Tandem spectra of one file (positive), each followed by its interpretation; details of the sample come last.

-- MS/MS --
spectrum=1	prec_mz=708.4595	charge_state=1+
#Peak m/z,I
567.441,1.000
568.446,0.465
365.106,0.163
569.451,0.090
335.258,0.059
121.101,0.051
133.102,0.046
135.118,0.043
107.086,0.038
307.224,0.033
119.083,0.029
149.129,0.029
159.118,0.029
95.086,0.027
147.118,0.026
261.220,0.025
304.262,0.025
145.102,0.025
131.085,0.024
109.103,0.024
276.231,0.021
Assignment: Level 3: PE 34:6 | C39H66NO8P | [M+H]+. It comes off at 9.2 min.
Annotated peaks: 121.101 C9H13+ | 135.118 C10H15+ | 335.258 C21H35O3+ | 567.441 C37H59O4+

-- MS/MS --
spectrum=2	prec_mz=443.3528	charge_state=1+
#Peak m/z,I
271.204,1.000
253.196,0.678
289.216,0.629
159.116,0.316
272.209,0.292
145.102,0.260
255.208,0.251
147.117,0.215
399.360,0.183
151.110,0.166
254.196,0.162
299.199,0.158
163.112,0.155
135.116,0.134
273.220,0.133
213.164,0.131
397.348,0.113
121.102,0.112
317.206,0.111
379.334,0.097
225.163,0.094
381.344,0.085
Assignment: Composition C29H47O3+; not identified further. Likely class: Steroids and steroid derivatives. It comes off at 8.9 min.
Annotated peaks: 121.102 C9H13+ | 135.116 C10H15+ | 145.102 C11H13+ | 147.117 C11H15+ | 159.116 C12H15+ | 163.112 C11H15O+ | 213.164 C16H21+ | 225.163 C17H21+ | 253.196 C19H25+ | 271.204 C19H27O+ | 273.220 C19H29O+ | 289.216 C19H29O2+ | 299.199 C20H27O2+ | 379.334 C28H43+ | 397.348 C28H45O+ | 399.360 C28H47O+

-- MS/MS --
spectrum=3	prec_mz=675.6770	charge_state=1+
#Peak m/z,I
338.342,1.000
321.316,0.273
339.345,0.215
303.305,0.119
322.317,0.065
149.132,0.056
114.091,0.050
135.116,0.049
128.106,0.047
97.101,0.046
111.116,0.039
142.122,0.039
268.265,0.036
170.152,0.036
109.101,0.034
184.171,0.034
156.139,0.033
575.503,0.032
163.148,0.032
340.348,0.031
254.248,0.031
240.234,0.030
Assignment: Composition C44H87N2O2+; not identified further. Likely class: Fatty Acyls. It comes off at 9.8 min.
Annotated peaks: 97.101 C7H13+ | 114.091 C6H12NO+ | 135.116 C10H15+ | 149.132 C11H17+ | 303.305 C22H39+ | 321.316 C22H41O+ | 338.342 C22H44NO+

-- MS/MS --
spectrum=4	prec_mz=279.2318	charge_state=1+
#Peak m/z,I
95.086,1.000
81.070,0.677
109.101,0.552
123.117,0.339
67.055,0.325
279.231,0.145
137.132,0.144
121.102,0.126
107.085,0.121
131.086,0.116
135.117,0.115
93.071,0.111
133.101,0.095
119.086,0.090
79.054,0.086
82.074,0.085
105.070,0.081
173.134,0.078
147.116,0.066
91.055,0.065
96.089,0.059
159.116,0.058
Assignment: C18H30O2, seen as [M+H]+: FA 18:3. (fatty acid). It comes off at 8.2 min.
Annotated peaks: 79.054 C6H7+ | 81.070 C6H9+ | 91.055 C7H7+ | 93.071 C7H9+ | 95.086 C7H11+ | 105.070 C8H9+ | 107.085 C8H11+ | 109.101 C8H13+ | 119.086 C9H11+ | 121.102 C9H13+ | 123.117 C9H15+ | 131.086 C10H11+ | 133.101 C10H13+ | 135.117 C10H15+ | 137.132 C10H17+ | 147.116 C11H15+ | 279.231 precursor

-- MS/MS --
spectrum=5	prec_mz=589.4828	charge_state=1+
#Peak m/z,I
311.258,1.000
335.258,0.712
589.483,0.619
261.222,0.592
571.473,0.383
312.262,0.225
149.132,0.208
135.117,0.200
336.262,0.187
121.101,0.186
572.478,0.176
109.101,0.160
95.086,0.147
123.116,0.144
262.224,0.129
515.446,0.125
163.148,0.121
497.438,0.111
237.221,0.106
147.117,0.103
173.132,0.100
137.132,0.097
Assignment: Composition C37H65O5+; not identified further. Likely class: Glycerolipids. It comes off at 9.8 min.
Annotated peaks: 95.086 C7H11+ | 109.101 C8H13+ | 121.101 C9H13+ | 123.116 C9H15+ | 135.117 C10H15+ | 137.132 C10H17+ | 147.117 C11H15+ | 149.132 C11H17+ | 163.148 C12H19+ | 173.132 C13H17+ | 237.221 C16H29O+ | 261.222 C18H29O+ | 311.258 C19H35O3+ | 335.258 C21H35O3+ | 497.438 C34H57O2+ | 515.446 C34H59O3+ | 571.473 C37H63O4+ | 589.483 precursor

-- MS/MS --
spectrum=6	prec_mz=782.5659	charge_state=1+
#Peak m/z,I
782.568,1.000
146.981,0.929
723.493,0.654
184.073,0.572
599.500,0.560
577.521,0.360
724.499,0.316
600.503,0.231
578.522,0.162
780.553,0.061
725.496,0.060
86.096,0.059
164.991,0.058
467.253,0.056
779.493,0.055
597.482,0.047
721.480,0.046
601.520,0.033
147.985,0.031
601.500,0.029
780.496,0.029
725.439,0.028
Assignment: Likely formula C42H82NO8P ([M+Na]+, ion C42H82NNaO8P+). Likely class: Glycerophospholipids. It comes off at 8.9 min.
Annotated peaks: 86.096 C5H12N+ | 146.981 C2H5NaO4P+ | 467.253 C23H41NaO6P+ | 723.493 C39H73NaO8P+ | 782.568 precursor

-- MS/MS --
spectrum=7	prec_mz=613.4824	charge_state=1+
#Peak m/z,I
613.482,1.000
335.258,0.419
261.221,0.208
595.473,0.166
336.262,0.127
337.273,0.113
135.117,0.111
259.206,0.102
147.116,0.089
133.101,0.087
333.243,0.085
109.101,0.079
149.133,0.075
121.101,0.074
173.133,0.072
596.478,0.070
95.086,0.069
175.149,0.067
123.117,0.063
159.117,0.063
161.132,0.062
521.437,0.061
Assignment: Composition C39H65O5+; not identified further. Likely class: Glycerolipids. It comes off at 9.6 min.
Annotated peaks: 95.086 C7H11+ | 109.101 C8H13+ | 121.101 C9H13+ | 123.117 C9H15+ | 133.101 C10H13+ | 135.117 C10H15+ | 147.116 C11H15+ | 149.133 C11H17+ | 159.117 C12H15+ | 161.132 C12H17+ | 173.133 C13H17+ | 175.149 C13H19+ | 259.206 C18H27O+ | 261.221 C18H29O+ | 333.243 C21H33O3+ | 335.258 C21H35O3+ | 337.273 C21H37O3+ | 521.437 C36H57O2+ | 595.473 C39H63O4+ | 613.482 precursor

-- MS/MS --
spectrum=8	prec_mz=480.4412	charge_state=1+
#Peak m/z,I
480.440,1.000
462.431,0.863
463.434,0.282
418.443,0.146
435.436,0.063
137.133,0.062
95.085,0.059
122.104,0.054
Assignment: Composition C30H58NO3+; not identified further. It comes off at 9.9 min.
Annotated peaks: 95.085 C7H11+ | 137.133 C10H17+ | 462.431 C30H56NO2+ | 480.440 precursor

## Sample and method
Source given for the study: food metagenome
Mass spectrometer: maXis
Food category: food_source_plant
Method: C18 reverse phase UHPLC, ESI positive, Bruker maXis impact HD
Material: Banana_raw
Setting: solid material, frozen
Extract: ethanol-water (19:1)
Project: GFOP - Food - Beverage - Data set 1
